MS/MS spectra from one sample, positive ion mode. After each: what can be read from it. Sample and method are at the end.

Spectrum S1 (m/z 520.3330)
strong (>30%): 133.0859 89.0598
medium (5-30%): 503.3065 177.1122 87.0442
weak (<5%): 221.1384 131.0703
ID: The precursor loses H3N (ammonia) to 503.3065. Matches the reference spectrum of undecaethylene glycol. Formula C22H46O12, ion [M+NH4]+, structure OCCOCCOCCOCCOCCOCCOCCOCCOCCOCCOCCO. RT 4.2 min.

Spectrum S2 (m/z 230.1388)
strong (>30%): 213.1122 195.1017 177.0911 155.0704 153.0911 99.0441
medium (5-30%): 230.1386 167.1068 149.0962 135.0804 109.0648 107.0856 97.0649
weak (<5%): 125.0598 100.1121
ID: Fragment formulas: 213.1122 C11H17O4+, 195.1017 C11H15O3+. The ion is C11H20NO4+. RT 4.2 min.

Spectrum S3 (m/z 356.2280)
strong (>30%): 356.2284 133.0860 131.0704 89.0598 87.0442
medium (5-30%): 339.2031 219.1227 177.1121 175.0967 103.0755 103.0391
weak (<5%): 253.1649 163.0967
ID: Peaks explained: 89.0598 C4H9O2+, 87.0442 C4H7O2+. Ion C15H34NO8+, likely [M+NH4]+ of C15H30O8; structure open. RT 4.4 min.
Candidates for C15H30O8 [M+NH4]+, with the chance of each: 0.40 COCCOCCOCCOCCOCCOCCC(=O)OC; 0.04 COCCOCCOCCOCCOCCOCCOCC=O; 0.56 not listed

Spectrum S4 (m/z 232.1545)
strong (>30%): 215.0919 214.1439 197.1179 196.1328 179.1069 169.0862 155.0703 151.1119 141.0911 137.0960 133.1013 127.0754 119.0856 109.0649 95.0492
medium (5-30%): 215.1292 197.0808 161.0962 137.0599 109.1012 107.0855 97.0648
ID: Fragment formulas: 197.1179 C11H17O3+, 179.1069 C11H15O2+. The ion is C11H22NO4+. RT 4.0 min.

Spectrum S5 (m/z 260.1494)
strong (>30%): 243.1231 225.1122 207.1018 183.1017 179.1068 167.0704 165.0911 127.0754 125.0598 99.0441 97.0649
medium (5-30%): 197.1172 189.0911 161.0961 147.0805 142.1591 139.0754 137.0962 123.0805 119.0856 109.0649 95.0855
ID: Assigned ions: 225.1122 C12H17O4+, 207.1018 C12H15O3+. The ion is C12H22NO5+. RT 4.0 min.

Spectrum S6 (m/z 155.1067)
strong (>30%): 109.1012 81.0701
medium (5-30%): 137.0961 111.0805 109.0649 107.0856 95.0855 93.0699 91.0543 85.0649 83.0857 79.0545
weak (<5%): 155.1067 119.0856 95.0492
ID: Fragments: 109.1012 C8H13+, 81.0701 C6H9+. The ion is C9H15O2+. RT 4.2 min.

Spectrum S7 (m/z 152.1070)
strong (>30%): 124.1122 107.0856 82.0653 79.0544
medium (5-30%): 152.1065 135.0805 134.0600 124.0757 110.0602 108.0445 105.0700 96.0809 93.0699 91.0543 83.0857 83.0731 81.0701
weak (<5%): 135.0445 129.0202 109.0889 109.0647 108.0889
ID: Main product ions: 124.1122 C8H14N+, 79.0544 C6H7+. The ion is C9H14NO+. RT 4.1 min.

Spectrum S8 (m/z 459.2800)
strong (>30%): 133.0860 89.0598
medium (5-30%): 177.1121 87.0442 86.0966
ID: Fragments: 177.1121 C8H17O4+, 133.0860 C6H13O3+, 89.0598 C4H9O2+. C20H42O11, seen as [M+H]+; assigned to decaethylene glycol, OCCOCCOCCOCCOCCOCCOCCOCCOCCOCCO. RT 4.1 min.
Candidates for C20H42O11 [M+H]+, with the chance of each: 0.90 decaethylene glycol, OCCOCCOCCOCCOCCOCCOCCOCCOCCOCCO; 0.10 not listed

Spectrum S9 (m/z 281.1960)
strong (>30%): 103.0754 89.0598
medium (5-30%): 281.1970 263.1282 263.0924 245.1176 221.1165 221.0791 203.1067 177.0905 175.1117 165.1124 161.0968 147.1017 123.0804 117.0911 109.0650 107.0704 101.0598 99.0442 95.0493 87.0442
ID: Fragments: 147.1017 C7H15O3+, 117.0911 C6H13O2+, 103.0754 C5H11O2+, 89.0598 C4H9O2+. Ion C13H29O6+, likely [M+H]+ of C13H28O6; structure open. RT 4.3 min.

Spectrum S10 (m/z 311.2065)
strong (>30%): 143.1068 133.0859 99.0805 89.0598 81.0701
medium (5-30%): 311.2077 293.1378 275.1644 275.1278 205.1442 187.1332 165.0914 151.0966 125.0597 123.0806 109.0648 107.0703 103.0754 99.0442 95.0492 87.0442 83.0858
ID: Ion C14H31O7+, likely [M+H]+ of C14H30O7; structure open. RT 4.3 min.

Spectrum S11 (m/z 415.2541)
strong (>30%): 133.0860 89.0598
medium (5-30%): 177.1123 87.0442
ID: Peaks explained: 177.1123 C8H17O4+, 133.0860 C6H13O3+, 89.0598 C4H9O2+, 87.0442 C4H7O2+. C18H38O10, [M+H]+: Nonaethylene glycol or an isomer (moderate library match). OCCOCCOCCOCCOCCOCCOCCOCCOCCO. RT 3.9 min.

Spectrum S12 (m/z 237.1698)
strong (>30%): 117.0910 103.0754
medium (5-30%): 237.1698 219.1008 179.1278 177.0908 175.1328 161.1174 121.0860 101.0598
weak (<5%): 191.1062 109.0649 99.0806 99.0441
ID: Fragment formulas: 179.1278 C8H19O4+, 175.1328 C9H19O3+, 161.1174 C8H17O3+, 121.0860 C5H13O3+, 117.0910 C6H13O2+, 103.0754 C5H11O2+. Ion C11H25O5+, likely [M+H]+ of C11H24O5; structure open. RT 4.0 min.
Candidates for C11H24O5 [M+H]+, with the chance of each: 0.29 CC(O)COC(C)COC(C)COCCO; 0.06 CC(CO)OCC(C)OCC(C)OCCO (in silico); 0.65 not listed

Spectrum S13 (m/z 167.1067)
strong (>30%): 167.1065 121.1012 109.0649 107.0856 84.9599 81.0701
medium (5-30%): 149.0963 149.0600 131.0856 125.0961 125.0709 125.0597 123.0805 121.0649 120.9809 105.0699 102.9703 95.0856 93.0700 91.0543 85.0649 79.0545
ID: Fragment formulas: 109.0649 C7H9O+, 107.0856 C8H11+. The ion is C10H15O2+. RT 3.9 min.

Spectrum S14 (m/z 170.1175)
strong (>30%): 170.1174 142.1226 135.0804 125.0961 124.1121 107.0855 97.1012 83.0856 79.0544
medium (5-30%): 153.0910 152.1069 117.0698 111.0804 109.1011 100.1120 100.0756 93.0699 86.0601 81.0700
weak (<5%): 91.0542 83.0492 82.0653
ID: Assigned ions: 125.0961 C8H13O+, 107.0855 C8H11+, 97.1012 C7H13+. The ion is C9H16NO2+. RT 4.0 min.

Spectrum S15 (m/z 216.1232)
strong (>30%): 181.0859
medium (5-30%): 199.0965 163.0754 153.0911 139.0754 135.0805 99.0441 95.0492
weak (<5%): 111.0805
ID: Main product ions: 199.0965 C10H15O4+, 181.0859 C10H13O3+, 163.0754 C10H11O2+, 95.0492 C6H7O+. The ion is C10H18NO4+. RT 3.9 min.

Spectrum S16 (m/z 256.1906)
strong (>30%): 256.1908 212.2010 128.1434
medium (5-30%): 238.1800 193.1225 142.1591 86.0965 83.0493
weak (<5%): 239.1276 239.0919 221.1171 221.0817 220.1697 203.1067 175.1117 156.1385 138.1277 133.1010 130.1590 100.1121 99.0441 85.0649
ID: The ion is C14H26NO3+. RT 4.1 min.

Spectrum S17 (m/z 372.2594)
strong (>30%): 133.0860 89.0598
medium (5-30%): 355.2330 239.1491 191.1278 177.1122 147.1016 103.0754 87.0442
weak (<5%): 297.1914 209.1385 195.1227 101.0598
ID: Fragment formulas: 133.0860 C6H13O3+, 89.0598 C4H9O2+. Ion C16H38NO8+, likely [M+NH4]+ of C16H34O8; structure open. RT 4.3 min.

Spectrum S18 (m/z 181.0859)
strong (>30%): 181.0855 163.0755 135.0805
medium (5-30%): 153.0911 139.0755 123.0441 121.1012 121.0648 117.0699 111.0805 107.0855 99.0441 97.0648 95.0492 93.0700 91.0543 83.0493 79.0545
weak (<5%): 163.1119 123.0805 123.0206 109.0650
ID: Main product ions: 163.0755 C10H11O2+, 135.0805 C9H11O+, 99.0441 C5H7O2+. The ion is C10H13O3+. May be an in-source fragment. RT 3.9 min.

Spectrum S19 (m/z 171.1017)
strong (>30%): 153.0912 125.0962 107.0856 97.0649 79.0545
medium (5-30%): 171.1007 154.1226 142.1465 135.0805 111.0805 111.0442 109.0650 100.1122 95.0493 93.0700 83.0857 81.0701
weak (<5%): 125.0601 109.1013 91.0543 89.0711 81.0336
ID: Fragment formulas: 153.0912 C9H13O2+, 125.0962 C8H13O+, 111.0805 C7H11O+, 107.0856 C8H11+, 97.0649 C6H9O+, 79.0545 C6H7+. The ion is C9H15O3+. RT 4.3 min.

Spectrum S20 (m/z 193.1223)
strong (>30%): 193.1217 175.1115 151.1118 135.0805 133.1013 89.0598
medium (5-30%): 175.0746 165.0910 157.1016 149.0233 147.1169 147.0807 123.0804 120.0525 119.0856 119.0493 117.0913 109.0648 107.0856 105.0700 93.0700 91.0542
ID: Fragment formulas: 175.1115 C12H15O+, 151.1118 C10H15O+, 147.1169 C11H15+, 135.0805 C9H11O+, 133.1013 C10H13+, 105.0700 C8H9+. The ion is C12H17O2+. RT 4.2 min.

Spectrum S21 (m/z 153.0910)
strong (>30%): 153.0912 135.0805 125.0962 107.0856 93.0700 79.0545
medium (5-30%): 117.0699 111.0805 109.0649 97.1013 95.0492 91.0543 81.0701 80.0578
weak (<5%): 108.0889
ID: Fragments: 135.0805 C9H11O+, 125.0962 C8H13O+, 107.0856 C8H11+, 79.0545 C6H7+. The ion is C9H13O2+. May be an in-source fragment. RT 4.1 min.

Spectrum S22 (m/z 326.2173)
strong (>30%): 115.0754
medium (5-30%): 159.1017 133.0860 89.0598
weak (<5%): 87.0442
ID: Assigned ions: 159.1017 C8H15O3+, 133.0860 C6H13O3+, 115.0754 C6H11O2+, 89.0598 C4H9O2+. Ion C14H32NO7+, likely [M+NH4]+ of C14H28O7; structure open. RT 4.1 min.
Candidates for C14H28O7 [M+NH4]+, with the chance of each: 0.41 CC(=O)CCOCCOCCOCCOCCOCCO; 0.26 C=COCCOCCOCCOCCOCCOCCO; 0.03 CCCC(=O)OCCOCCOCCOCCOCCO; 0.30 not listed

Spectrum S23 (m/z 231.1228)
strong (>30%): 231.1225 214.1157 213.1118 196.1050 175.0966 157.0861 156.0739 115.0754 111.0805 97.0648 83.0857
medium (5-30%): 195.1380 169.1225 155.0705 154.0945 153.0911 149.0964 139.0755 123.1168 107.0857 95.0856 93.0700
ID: Assigned ions: 115.0754 C6H11O2+, 97.0648 C6H9O+, 83.0857 C6H11+. The ion is C11H19O5+. RT 4.3 min.
Candidates for C11H18O5 [M+H]+, with the chance of each: 0.15 CC(CC(O)CCC1OC(=O)C1C)OC=O; 0.85 not listed

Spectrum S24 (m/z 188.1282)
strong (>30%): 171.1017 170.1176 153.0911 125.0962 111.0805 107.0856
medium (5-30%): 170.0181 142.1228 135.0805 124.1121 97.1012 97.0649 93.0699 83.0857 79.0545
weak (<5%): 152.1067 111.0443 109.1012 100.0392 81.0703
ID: Peaks explained: 171.1017 C9H15O3+, 153.0911 C9H13O2+, 125.0962 C8H13O+. The ion is C9H18NO3+. RT 4.3 min.

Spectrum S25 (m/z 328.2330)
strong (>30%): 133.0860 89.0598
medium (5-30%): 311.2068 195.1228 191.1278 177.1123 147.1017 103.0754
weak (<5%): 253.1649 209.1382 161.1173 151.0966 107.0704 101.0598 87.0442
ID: Fragment formulas: 311.2068 C14H31O7+, 133.0860 C6H13O3+, 89.0598 C4H9O2+. Ion C14H34NO7+, likely [M+NH4]+ of C14H30O7; structure open. Likely class: Organooxygen compounds. RT 4.0 min.
Candidates for C14H30O7 [M+NH4]+, with the chance of each: 0.10 OCCCOCCOCCOCCOCCOCCCO; 0.05 OCCCOCCCOCCOCCOCCOCCO (in silico); 0.04 CC(O)COC(C)COCCOCCOCCOCCO (in silico); 0.81 not listed

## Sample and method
Source given for the study: environmental samples
Acquired on: Q Exactive
Study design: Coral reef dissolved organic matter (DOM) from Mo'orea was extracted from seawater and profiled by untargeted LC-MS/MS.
Setting: coral reef, Mo'orea
Material: seawater DOM (PPL extract)
Method: Q Exactive LC-MS/MS, PPL extract
Study: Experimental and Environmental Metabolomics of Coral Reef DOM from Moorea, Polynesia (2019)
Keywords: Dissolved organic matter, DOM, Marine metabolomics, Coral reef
